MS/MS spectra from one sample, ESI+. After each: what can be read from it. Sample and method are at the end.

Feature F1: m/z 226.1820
67.0550  56 <C5H7+>; 69.0707  21 <C5H9+>;
81.0697  55 <C6H9+>; 83.0854  38 <C6H11+>;
95.0866  100 <C7H11+>; 97.1019  22 <C7H13+>;
109.1015  67 <C8H13+>; 175.1472  27;
193.1565  24
Assignment: The ion is C13H24NO2+. RT 28.3 min. Collision energy 20.

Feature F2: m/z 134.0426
70.0290  16 <C3H4NO+ (loss of CH2O2 + H2O)>; 74.0237  100 <C2H4NO2+ (loss of C2H4O2)>;
75.0264  7; 88.0394  29 <C3H6NO2+ (loss of CH2O2)>
Assignment: C4H7NO4, seen as [M+H]+; assigned to Aspartic acid, NC(CC(=O)O)C(=O)O. Likely class: Carboxylic acids and derivatives. RT 10.8 min. Collision energy 20.
Structure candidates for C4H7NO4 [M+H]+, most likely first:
Aspartic acid, NC(CC(=O)O)C(=O)O 0.93
not listed 0.07

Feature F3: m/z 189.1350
84.0806  100 <C5H10N+>; 86.0958  10 <C5H12N+>;
126.1009  11 <C6H12N3+ (loss of CH5NO2)>; 130.0844  24;
144.1106  66; 189.1328  54 <C7H17N4O2+ precursor>
Assignment: The ion is C7H17N4O2+. Likely class: Carboxylic acids and derivatives. RT 16.6 min. Collision energy 20.

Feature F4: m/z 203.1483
70.0649  100 <C4H8N+>; 71.0602  42 <C3H7N2+>;
72.0810  8 <C4H10N+>; 88.0865  23 <C3H10N3+>;
115.0868  10 <C5H11N2O+ (loss of C3H8N2O)>; 116.0694  51 <C5H10NO2+ (loss of C3H9N3)>;
133.0963  14 <C5H13N2O2+ (loss of C3H6N2)>; 158.1270  19 <C7H16N3O+ (loss of CH3NO)>;
172.1050  13; 203.1486  42 <C8H19N4O2+ precursor>
Assignment: The ion is C8H19N4O2+. RT 14.4 min. Collision energy 20.
Structure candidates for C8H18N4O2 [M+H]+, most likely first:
Symmetric dimethylarginine, CN=C(NC)NCCCC(N)C(=O)O 0.16
N,N-dimethylarginine, [H]N=C(NCCCC(N)C(=O)O)N(C)C 0.05
not listed 0.79

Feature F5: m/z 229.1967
67.0549  35 <C5H7+>; 69.0702  24 <C5H9+>;
81.0708  41 <C6H9+>; 83.0859  29 <C6H11+>;
93.0714  13 <C7H9+>; 95.0861  100 <C7H11+>;
96.0899  15; 97.1026  12 <C7H13+>;
107.0850  12 <C8H11+>; 109.1019  63 <C8H13+>;
123.1155  12 <C9H15+>; 133.1007  13 <C10H13+ (loss of C7H12)>;
175.1463  16 <C13H19+ (loss of C4H6)>; 193.1578  18
Assignment: The ion is C17H25+. RT 28.1 min. Collision energy 20.

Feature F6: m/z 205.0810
76.0399  43 <C2H6NO2+>; 84.0451  100 <C4H6NO+>;
85.0287  40 <C4H5O2+>; 130.0487  53 <C5H8NO3+ (loss of C2H5NO2)>
Assignment: C7H13N2O5+; most likely C7H12N2O5 as [M+H]+. No structure assigned. Likely class: Carboxylic acids and derivatives. RT 10.7 min. Collision energy 20.

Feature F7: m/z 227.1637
69.0718  47; 81.0704  56 <C6H9+>;
83.0857  45 <C6H11+>; 95.0857  100 <C7H11+>;
109.1020  62 <C8H13+>
Assignment: The ion is C13H23O3+. RT 30.0 min. Collision energy 20.
Structure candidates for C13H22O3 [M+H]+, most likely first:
Fresh decan-2-one, CC1CCC(C(C)C)C2(C1)OC(=O)C(C)O2 0.23
2-(7-hydroxy-6-methyloctyl)-2H-furan-5-one, CC(O)C(C)CCCCCC1C=CC(=O)O1 0.03
not listed 0.74

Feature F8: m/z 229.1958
67.0548  49 <C5H7+>; 69.0702  22 <C5H9+>;
81.0707  40 <C6H9+>; 83.0857  43 <C6H11+>;
95.0864  100 <C7H11+>; 97.1015  22 <C7H13+>;
109.1020  70 <C8H13+>; 111.0814  15;
123.1169  17 <C9H15+>; 137.0952  14;
175.1477  15 <C13H19+ (loss of C4H6)>; 193.1575  18
Assignment: The ion is C17H25+. RT 27.6 min. Collision energy 20.

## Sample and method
Sample origin: Homo sapiens
Acquired on: Bruker Impact II QqTOF
Study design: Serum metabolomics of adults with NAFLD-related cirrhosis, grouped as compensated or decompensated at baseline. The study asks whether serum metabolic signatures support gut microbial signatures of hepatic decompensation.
Material: serum
Method: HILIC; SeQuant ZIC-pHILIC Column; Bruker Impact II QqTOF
Clinical group: compensated NAFLD-related cirrhosis
Run details: chromatography: HILIC; SeQuant ZIC-pHILIC Column
Data set: Cirrhosis-related metabolomics study
Repository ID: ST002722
